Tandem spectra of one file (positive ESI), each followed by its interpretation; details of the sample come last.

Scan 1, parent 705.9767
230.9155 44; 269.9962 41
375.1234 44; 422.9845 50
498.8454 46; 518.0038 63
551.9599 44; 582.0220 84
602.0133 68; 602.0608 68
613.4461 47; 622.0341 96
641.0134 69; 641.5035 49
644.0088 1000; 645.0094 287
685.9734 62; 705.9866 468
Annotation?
Ion C19H22FKNO20S2+; neutral C19H22FNO20S2, RDBE 9; structure open. Elutes at 41 s.
Peak assignments: 269.9962 C12H6FKNO3+; 582.0220 C16H21FNO17S2+; 602.0133 C15H21FNO19S2+; 602.0608 C19H21FNO20+; 622.0341 C18H21FNO20S+; 641.0134 C18H22FO20S2+; 644.0088 C19H22FKO19S+•; 685.9734 C19H21KNO20S2+

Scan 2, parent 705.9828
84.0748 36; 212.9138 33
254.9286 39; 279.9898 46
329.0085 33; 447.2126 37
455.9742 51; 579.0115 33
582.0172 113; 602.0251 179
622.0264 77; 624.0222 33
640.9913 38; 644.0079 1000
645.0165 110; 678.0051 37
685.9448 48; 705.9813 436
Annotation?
Best formula C19H22FNO20S2 as [M+K]+; not identified further. Elutes at 50 s.
Peak assignments: 622.0264 C19H21KNO20+; 644.0079 C19H22FKO19S+•; 705.9813 C19H22FKNO20S2+ (precursor)

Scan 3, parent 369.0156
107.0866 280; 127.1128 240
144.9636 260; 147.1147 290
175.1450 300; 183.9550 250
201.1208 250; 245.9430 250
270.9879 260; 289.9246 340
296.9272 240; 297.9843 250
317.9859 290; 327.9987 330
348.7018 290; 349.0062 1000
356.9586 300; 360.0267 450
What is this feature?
No annotation. Elutes at 70 s.

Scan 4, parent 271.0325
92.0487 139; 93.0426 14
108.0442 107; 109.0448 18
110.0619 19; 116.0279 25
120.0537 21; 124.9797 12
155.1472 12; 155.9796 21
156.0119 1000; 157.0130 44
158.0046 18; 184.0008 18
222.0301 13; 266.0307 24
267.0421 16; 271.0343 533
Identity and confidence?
[M+H]+ of sulfamethizole (C9H10N4O2S2); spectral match. n1nc(C)sc1NS(=O)(=O)c1ccc(N)cc1. (Benzene and substituted derivatives). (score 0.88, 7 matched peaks). Elutes at 130 s.
Peak assignments: 92.0487 C6H6N+ (piece *c1ccc(N)cc1); 108.0442 C6H6NO+; 116.0279 C3H6N3S+; 156.0119 C6H6NO2S+ (piece *S(=O)(=O)c1ccc(N)cc1); 271.0343 C9H11N4O2S2+ (precursor)

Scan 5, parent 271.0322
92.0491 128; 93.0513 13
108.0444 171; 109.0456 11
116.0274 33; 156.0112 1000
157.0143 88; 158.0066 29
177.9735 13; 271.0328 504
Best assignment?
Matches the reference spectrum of sulfamethizole. Formula C9H10N4O2S2, ion [M+H]+, structure c1(C)nnc(NS(=O)(=O)c2ccc(N)cc2)s1. Belongs to Benzenoids > Benzene and substituted derivatives. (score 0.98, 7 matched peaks). Elutes at 132 s.
Peak assignments: 92.0491 C6H6N+ (piece *c1ccc(N)cc1); 108.0444 C6H6NO+; 116.0274 C3H6N3S+; 156.0112 C6H6NO2S+ (piece *S(=O)(=O)c1ccc(N)cc1); 271.0328 C9H11N4O2S2+ (precursor)

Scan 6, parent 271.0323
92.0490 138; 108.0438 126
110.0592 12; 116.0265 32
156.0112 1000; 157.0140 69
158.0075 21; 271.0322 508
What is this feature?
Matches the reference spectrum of sulfamethizole. Formula C9H10N4O2S2, ion [M+H]+, structure Nc1ccc(S(=O)(=O)Nc2nnc(C)s2)cc1. Compound class: Benzenoids > Benzene and substituted derivatives. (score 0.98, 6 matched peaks). Elutes at 133 s.
Peak assignments: 92.0490 C6H6N+ (piece *c1ccc(N)cc1); 108.0438 C6H6NO+; 116.0265 C3H6N3S+; 156.0112 C6H6NO2S+ (piece *S(=O)(=O)c1ccc(N)cc1); 271.0322 C9H11N4O2S2+ (precursor)

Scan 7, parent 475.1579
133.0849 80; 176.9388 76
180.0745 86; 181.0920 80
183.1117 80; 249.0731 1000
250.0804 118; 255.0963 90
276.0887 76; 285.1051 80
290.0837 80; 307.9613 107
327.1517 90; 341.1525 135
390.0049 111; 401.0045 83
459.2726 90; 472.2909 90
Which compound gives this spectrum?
Composition C22H28NaO10+; not identified further. Estimated probability 0.93. Elutes at 152 s.
Peak assignments: 133.0849 C6H13O3+; 249.0731 C11H14NaO5+; 250.0804 C11H15NaO5+•

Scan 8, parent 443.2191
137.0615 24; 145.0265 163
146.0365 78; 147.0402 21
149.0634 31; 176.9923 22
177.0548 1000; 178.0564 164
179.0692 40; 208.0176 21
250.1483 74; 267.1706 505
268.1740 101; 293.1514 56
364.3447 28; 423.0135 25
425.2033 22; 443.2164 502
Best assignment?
Composition C24H31N2O6+; not identified further. Likely class: Cinnamic acids and derivatives. Estimated probability 0.95. Elutes at 198 s.
Peak assignments: 177.0548 C10H9O3+; 267.1706 C14H23N2O3+; 443.2164 C24H31N2O6+ (precursor)

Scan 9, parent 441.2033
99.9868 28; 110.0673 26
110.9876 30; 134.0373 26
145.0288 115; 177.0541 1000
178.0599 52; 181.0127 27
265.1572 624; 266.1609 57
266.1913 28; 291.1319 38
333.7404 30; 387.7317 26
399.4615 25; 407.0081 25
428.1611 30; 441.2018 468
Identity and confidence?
C24H29N2O6+; most likely C24H28N2O6 as [M+H]+. No structure assigned. Likely class: Cinnamic acids and derivatives. Estimated probability 0.94. Elutes at 203 s.
Ranked candidates for C24H28N2O6 [M+H]+: 0.30 Diferuloyl putrescine, COc1cc(C=CC(=O)NCCCCNC(=O)C=Cc2ccc(O)c(OC)c2)ccc1O; 0.10 COc1cc(C=CC(=O)N(CCCCN)C(=O)C=Cc2ccc(O)c(OC)c2)ccc1O; 0.03 COc1cc(C=CC(=O)NCCCCCNC(=O)C=Cc2ccc(O)c(O)c2)ccc1O (in silico); 0.57 none of these
Peak assignments: 145.0288 C9H5O2+; 177.0541 C10H9O3+; 265.1572 C19H21O+; 441.2018 C24H29N2O6+ (precursor)

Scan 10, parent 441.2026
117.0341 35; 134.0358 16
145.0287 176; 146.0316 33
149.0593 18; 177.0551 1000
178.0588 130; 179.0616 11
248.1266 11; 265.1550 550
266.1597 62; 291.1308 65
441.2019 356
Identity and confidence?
C24H28N2O6, seen as [M+H]+. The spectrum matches Diferuloyl putrescine, COc1cc(C=CC(=O)NCCCCNC(=O)C=Cc2ccc(O)c(OC)c2)ccc1O (MSI level 2). Class: Benzenoids > Phenols. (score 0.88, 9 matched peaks). Elutes at 208 s.
Peak assignments: 117.0341 C8H5O+; 145.0287 C9H5O2+; 149.0593 C9H9O2+ (piece *C=Cc1ccc(O)c(OC)c1); 177.0551 C10H9O3+ feruloyl acylium; 248.1266 C14H18NO3+ (piece *CCCCNC(=O)C=Cc1ccc(O)c(OC)c1); 265.1550 C14H21N2O3+ (piece *NCCCCNC(=O)C=Cc1ccc(O)c(OC)c1); 441.2019 C24H29N2O6+ (precursor)

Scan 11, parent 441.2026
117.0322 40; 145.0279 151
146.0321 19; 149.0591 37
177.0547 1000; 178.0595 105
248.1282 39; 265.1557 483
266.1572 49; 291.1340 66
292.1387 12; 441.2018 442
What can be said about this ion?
Level 2: Diferuloyl putrescine | C24H28N2O6 | [M+H]+ | COc1cc(C=CC(=O)NCCCCNC(=O)C=Cc2ccc(O)c(OC)c2)ccc1O. Belongs to Phenols. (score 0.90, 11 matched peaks). Elutes at 209 s.
Peak assignments: 117.0322 C8H5O+; 145.0279 C9H5O2+; 149.0591 C9H9O2+ (piece *C=Cc1ccc(O)c(OC)c1); 177.0547 C10H9O3+ feruloyl acylium; 248.1282 C14H18NO3+ (piece *CCCCNC(=O)C=Cc1ccc(O)c(OC)c1); 291.1340 C15H19N2O4+ (piece *C(=O)NCCCCNC(=O)C=Cc1ccc(O)c(OC)c1); 441.2018 C24H29N2O6+ (precursor)

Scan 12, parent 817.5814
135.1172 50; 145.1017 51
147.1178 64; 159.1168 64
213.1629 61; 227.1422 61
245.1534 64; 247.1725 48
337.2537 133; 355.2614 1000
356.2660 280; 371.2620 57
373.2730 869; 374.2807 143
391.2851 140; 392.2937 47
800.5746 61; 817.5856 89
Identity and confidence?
Composition C48H81O10+; not identified further. Likely class: Steroids and steroid derivatives. Estimated probability 1.00. Elutes at 237 s.
Ranked candidates for C24H40O5 [2M+H]+: 0.30 cholic acid, CC(CCC(=O)O)C1CCC2C3C(O)CC4CC(O)CCC4(C)C3CC(O)C12C; 0.70 none of these
Peak assignments: 135.1172 C10H15+; 145.1017 C11H13+; 159.1168 C12H15+; 213.1629 C16H21+; 227.1422 C16H19O+; 245.1534 C16H21O2+; 355.2614 C24H35O2+; 373.2730 C24H37O3+; 374.2807 C24H38O3+•; 391.2851 C24H39O4+; 817.5856 C48H81O10+ (precursor)

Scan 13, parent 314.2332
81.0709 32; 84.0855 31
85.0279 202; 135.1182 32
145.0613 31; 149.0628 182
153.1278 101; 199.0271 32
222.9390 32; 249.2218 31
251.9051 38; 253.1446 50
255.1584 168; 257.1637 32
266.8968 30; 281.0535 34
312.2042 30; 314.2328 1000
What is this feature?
Level 3: CAR 10:1 | C17H31NO4 | [M+H]+. Double-bond position and branching are not determined. Elutes at 242 s.
Peak assignments: 85.0279 C4H5O2+; 153.1278 C10H17O+; 255.1584 C14H23O4+; 314.2328 C17H32NO4+ (precursor)

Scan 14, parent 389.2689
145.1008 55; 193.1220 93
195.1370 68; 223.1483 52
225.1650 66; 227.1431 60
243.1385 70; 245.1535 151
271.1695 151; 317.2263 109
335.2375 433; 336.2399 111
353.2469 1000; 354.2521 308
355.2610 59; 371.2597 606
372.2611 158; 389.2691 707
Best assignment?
Composition C24H37O4+; not identified further. Likely class: Steroids and steroid derivatives. Possibly formed in the source. Estimated probability 1.00. Elutes at 253 s.
Peak assignments: 145.1008 C11H13+; 193.1220 C12H17O2+; 195.1370 C12H19O2+; 227.1431 C16H19O+; 243.1385 C16H19O2+; 245.1535 C16H21O2+; 271.1695 C18H23O2+; 317.2263 C24H29+; 335.2375 C24H31O+; 353.2469 C24H33O2+; 389.2691 C24H37O4+ (precursor)

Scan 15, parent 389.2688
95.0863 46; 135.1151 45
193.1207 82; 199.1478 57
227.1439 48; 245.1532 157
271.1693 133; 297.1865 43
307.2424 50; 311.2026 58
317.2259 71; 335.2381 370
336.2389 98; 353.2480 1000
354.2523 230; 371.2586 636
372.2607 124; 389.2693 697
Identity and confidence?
Composition C24H37O4+; not identified further. Likely class: Steroids and steroid derivatives. Possibly formed in the source. Estimated probability 1.00. Elutes at 254 s.
Peak assignments: 199.1478 C15H19+; 245.1532 C16H21O2+; 271.1693 C18H23O2+; 307.2424 C23H31+; 317.2259 C24H29+; 353.2480 C24H33O2+; 371.2586 C24H35O3+; 389.2693 C24H37O4+ (precursor)

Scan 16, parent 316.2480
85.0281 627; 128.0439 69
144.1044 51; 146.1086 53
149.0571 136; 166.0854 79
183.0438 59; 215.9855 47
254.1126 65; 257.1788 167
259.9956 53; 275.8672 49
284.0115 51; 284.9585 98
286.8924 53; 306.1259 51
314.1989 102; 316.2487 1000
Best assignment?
Composition C17H34NO4+; not identified further. Likely class: Fatty Acyls. Estimated probability 0.97. Elutes at 260 s.
Peak assignments: 85.0281 C4H5O2+; 166.0854 C9H12NO2+; 316.2487 C17H34NO4+ (precursor)

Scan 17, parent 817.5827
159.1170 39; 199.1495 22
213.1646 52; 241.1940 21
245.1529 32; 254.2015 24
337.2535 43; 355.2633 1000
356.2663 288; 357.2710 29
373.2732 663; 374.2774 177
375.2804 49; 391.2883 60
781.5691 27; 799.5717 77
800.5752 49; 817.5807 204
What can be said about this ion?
Composition C48H81O10+; not identified further. Likely class: Steroids and steroid derivatives. Estimated probability 1.00. Elutes at 272 s.
Ranked candidates for C24H40O5 [2M+H]+: 0.30 cholic acid, CC(CCC(=O)O)C1CCC2C3C(O)CC4CC(O)CCC4(C)C3CC(O)C12C; 0.70 none of these
Peak assignments: 355.2633 C24H35O2+; 373.2732 C24H37O3+; 799.5717 C48H79O9+; 817.5807 C48H81O10+ (precursor)

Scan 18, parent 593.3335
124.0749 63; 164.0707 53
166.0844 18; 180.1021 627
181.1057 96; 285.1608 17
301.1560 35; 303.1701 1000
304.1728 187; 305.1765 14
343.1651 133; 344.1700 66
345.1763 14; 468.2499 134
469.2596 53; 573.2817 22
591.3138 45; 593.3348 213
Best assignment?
C33H45N4O6+; most likely C33H44N4O6 as [M+H]+. No structure assigned. Likely class: Tetrapyrroles and derivatives. Estimated probability 0.99. Elutes at 277 s.
Ranked candidates for C33H44N4O6 [M+H]+: 0.47 Urobilinogen, CCC1=C(C)C(Cc2[nH]c(Cc3[nH]c(CC4NC(=O)C(C)=C4CC)c(C)c3CCC(=O)O)c(CCC(=O)O)c2C)NC1=O; 0.14 CCC1=C(C)C(Cc2[nH]c(Cc3[nH]c(CC4NC(=O)C(CC)=C4C)c(C)c3CCC(=O)O)c(CCC(=O)O)c2C)NC1=O; 0.39 none of these
Peak assignments: 124.0749 C7H10NO+; 164.0707 C9H10NO2+; 180.1021 C10H14NO2+; 303.1701 C17H23N2O3+; 343.1651 C19H23N2O4+; 593.3348 C33H45N4O6+ (precursor)

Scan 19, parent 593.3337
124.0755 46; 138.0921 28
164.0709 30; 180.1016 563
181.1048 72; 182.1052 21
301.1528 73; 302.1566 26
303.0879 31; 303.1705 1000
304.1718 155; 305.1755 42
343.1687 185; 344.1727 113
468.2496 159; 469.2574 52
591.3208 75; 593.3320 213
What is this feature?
C33H45N4O6+; most likely C33H44N4O6 as [M+H]+. No structure assigned. Likely class: Tetrapyrroles and derivatives. Estimated probability 0.98. Elutes at 278 s.
Ranked candidates for C33H44N4O6 [M+H]+: 0.47 Urobilinogen, CCC1=C(C)C(Cc2[nH]c(Cc3[nH]c(CC4NC(=O)C(C)=C4CC)c(C)c3CCC(=O)O)c(CCC(=O)O)c2C)NC1=O; 0.14 CCC1=C(C)C(Cc2[nH]c(Cc3[nH]c(CC4NC(=O)C(CC)=C4C)c(C)c3CCC(=O)O)c(CCC(=O)O)c2C)NC1=O; 0.39 none of these
Peak assignments: 124.0755 C7H10NO+; 180.1016 C10H14NO2+; 301.1528 C17H21N2O3+; 303.1705 C17H23N2O3+; 343.1687 C24H23O2+; 344.1727 C19H24N2O4+•; 469.2574 C28H37O6+; 593.3320 C33H45N4O6+ (precursor)

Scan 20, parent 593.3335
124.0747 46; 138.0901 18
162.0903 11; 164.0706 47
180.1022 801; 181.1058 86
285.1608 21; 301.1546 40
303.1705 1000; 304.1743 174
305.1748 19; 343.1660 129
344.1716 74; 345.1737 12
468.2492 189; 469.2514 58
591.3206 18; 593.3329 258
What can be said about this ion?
C33H45N4O6+; most likely C33H44N4O6 as [M+H]+. No structure assigned. Likely class: Tetrapyrroles and derivatives. Estimated probability 0.99. Elutes at 279 s.
Ranked candidates for C33H44N4O6 [M+H]+: 0.47 Urobilinogen, CCC1=C(C)C(Cc2[nH]c(Cc3[nH]c(CC4NC(=O)C(C)=C4CC)c(C)c3CCC(=O)O)c(CCC(=O)O)c2C)NC1=O; 0.14 CCC1=C(C)C(Cc2[nH]c(Cc3[nH]c(CC4NC(=O)C(CC)=C4C)c(C)c3CCC(=O)O)c(CCC(=O)O)c2C)NC1=O; 0.39 none of these
Peak assignments: 124.0747 C7H10NO+; 164.0706 C9H10NO2+; 180.1022 C10H14NO2+; 301.1546 C17H21N2O3+; 303.1705 C17H23N2O3+; 343.1660 C22H21N3O+•; 468.2492 C26H34N3O5+; 593.3329 C33H45N4O6+ (precursor)

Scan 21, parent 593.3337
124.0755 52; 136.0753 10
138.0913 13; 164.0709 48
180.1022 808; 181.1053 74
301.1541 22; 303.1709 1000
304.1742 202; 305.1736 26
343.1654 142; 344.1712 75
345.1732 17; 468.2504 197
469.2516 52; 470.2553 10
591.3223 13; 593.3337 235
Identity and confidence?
C33H45N4O6+; most likely C33H44N4O6 as [M+H]+. No structure assigned. Likely class: Tetrapyrroles and derivatives. Estimated probability 0.99. Elutes at 280 s.
Ranked candidates for C33H44N4O6 [M+H]+: 0.47 Urobilinogen, CCC1=C(C)C(Cc2[nH]c(Cc3[nH]c(CC4NC(=O)C(C)=C4CC)c(C)c3CCC(=O)O)c(CCC(=O)O)c2C)NC1=O; 0.14 CCC1=C(C)C(Cc2[nH]c(Cc3[nH]c(CC4NC(=O)C(CC)=C4C)c(C)c3CCC(=O)O)c(CCC(=O)O)c2C)NC1=O; 0.39 none of these
Peak assignments: 124.0755 C7H10NO+; 164.0709 C9H10NO2+; 180.1022 C10H14NO2+; 303.1709 C17H23N2O3+; 343.1654 C19H23N2O4+; 468.2504 C31H34NO3+; 593.3337 C33H45N4O6+ (precursor)

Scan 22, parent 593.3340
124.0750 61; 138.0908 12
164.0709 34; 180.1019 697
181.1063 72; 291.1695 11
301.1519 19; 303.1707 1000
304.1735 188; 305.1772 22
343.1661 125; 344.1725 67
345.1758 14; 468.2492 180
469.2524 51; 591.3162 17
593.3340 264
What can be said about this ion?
C33H45N4O6+; most likely C33H44N4O6 as [M+H]+. No structure assigned. Likely class: Tetrapyrroles and derivatives. Estimated probability 0.99. Elutes at 281 s.
Ranked candidates for C33H44N4O6 [M+H]+: 0.47 Urobilinogen, CCC1=C(C)C(Cc2[nH]c(Cc3[nH]c(CC4NC(=O)C(C)=C4CC)c(C)c3CCC(=O)O)c(CCC(=O)O)c2C)NC1=O; 0.14 CCC1=C(C)C(Cc2[nH]c(Cc3[nH]c(CC4NC(=O)C(CC)=C4C)c(C)c3CCC(=O)O)c(CCC(=O)O)c2C)NC1=O; 0.39 none of these
Peak assignments: 124.0750 C7H10NO+; 180.1019 C10H14NO2+; 303.1707 C17H23N2O3+; 343.1661 C22H21N3O+•; 468.2492 C26H34N3O5+; 593.3340 C33H45N4O6+ (precursor)

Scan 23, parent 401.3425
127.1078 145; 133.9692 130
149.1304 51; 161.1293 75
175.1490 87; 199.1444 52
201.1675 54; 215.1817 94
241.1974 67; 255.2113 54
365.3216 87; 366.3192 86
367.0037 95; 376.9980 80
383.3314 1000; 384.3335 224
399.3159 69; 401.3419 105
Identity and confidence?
Composition C27H45O2+; not identified further. Estimated probability 0.98. Elutes at 317 s.
Ranked candidates: 0.30 alfacalcidol, C=C1C(=CC=C2CCCC3(C)C2CCC3C(C)CCCC(C)C)CC(O)CC1O as [M+H]+; 0.15 cholesta-5,7-dien-3beta,25-diol, CC(CCCC(C)(C)O)C1CCC2C3=CC=C4CC(O)CCC4(C)C3CCC21C as [M+H]+; 0.10 3beta-hydroxy-5-cholesten-26-al, CC(C=O)CCCC(C)C1CCC2C3CC=C4CC(O)CCC4(C)C3CCC12C as [M+H]+; 0.08 20,22-dihydroxycholesterol, CC(C)CCC(O)C(C)(O)C1CCC2C3CC=C4CC(O)CCC4(C)C3CCC21C as [M+H-H2O]+; 0.06 cholesta-5,7-dien-3beta,24S-diol, CC(C)C(O)CCC(C)C1CCC2C3=CC=C4CC(O)CCC4(C)C3CCC21C as [M+H]+; 0.31 none of these
Peak assignments: 383.3314 C27H43O+; 401.3419 C27H45O2+ (precursor)

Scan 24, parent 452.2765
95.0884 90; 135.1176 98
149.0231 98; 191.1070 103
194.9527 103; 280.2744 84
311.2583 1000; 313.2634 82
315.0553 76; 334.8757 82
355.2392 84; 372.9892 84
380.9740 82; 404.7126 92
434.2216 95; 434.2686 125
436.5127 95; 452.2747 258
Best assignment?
lysophosphatidylethanolamine; LPE 16:1; C21H42NO7P; [M+H]+. Elutes at 326 s.
Peak assignments: 149.0231 C8H5O3+; 191.1070 C12H15O2+; 311.2583 C19H35O3+; 355.2392 C20H36O3P+; 452.2747 C21H43NO7P+ (precursor)

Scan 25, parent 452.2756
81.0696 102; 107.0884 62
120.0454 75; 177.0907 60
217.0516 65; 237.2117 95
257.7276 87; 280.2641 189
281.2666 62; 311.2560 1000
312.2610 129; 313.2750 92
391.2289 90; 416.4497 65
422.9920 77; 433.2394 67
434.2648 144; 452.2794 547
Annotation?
LPE 16:1, C21H42NO7P, [M+H]+; lysophosphatidylethanolamine by its class-specific fragments. Elutes at 328 s.
Peak assignments: 81.0696 C6H9+; 177.0907 C11H13O2+; 280.2641 C18H34NO+; 311.2560 C19H35O3+; 434.2648 C21H41NO6P+; 452.2794 C21H43NO7P+ (precursor)

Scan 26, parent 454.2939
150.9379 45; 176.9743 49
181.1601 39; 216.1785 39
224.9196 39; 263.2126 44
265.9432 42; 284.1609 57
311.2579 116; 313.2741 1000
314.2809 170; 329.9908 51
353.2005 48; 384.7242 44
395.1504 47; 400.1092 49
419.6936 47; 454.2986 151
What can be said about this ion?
Lipid: LPE 16:0 (C21H44NO7P, [M+H]+). Elutes at 342 s.
Peak assignments: 284.1609 C11H27NO5P+; 311.2579 C19H35O3+; 313.2741 C19H37O3+

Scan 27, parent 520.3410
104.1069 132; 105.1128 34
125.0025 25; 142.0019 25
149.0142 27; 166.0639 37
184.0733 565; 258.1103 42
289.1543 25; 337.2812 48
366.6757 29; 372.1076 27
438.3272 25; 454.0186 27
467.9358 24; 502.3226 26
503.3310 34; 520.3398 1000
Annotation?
LPC 18:2, C26H50NO7P, [M+H]+; lysophosphatidylcholine by its class-specific fragments. Double-bond position and branching are not determined. Elutes at 350 s.
Peak assignments: 104.1069 C5H14NO+; 166.0639 C12H8N+; 184.0733 C5H15NO4P+; 258.1103 C8H21NO6P+; 289.1543 C14H26O4P+; 520.3398 C26H51NO7P+ (precursor)

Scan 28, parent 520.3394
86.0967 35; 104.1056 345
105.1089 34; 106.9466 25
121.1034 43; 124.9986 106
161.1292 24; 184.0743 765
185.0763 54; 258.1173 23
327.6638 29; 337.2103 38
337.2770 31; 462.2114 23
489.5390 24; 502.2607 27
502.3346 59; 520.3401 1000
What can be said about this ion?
LPC 18:2, C26H50NO7P, [M+H]+; lysophosphatidylcholine by its class-specific fragments. Elutes at 352 s.
Peak assignments: 86.0967 C5H12N+; 124.9986 C2H6O4P+; 184.0743 C12H10NO+; 520.3401 C26H51NO7P+ (precursor)

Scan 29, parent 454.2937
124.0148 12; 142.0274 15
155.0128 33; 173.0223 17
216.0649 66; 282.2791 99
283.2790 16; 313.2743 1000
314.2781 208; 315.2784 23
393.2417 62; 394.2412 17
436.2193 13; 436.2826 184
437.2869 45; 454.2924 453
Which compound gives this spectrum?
Level 3: LPE 16:0 | C21H44NO7P | [M+H]+. Elutes at 352 s.
Peak assignments: 282.2791 C18H36NO+; 313.2743 C19H37O3+; 436.2826 C21H43NO6P+; 454.2924 C21H45NO7P+ (precursor)

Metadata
Species: Homo sapiens
Acquired on: impact
Extract: ethanol-water (9:1)
Clinical group: healthy
Material: feces
Time: day 2
Method: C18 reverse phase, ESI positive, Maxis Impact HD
Study: Malawi Legume Study
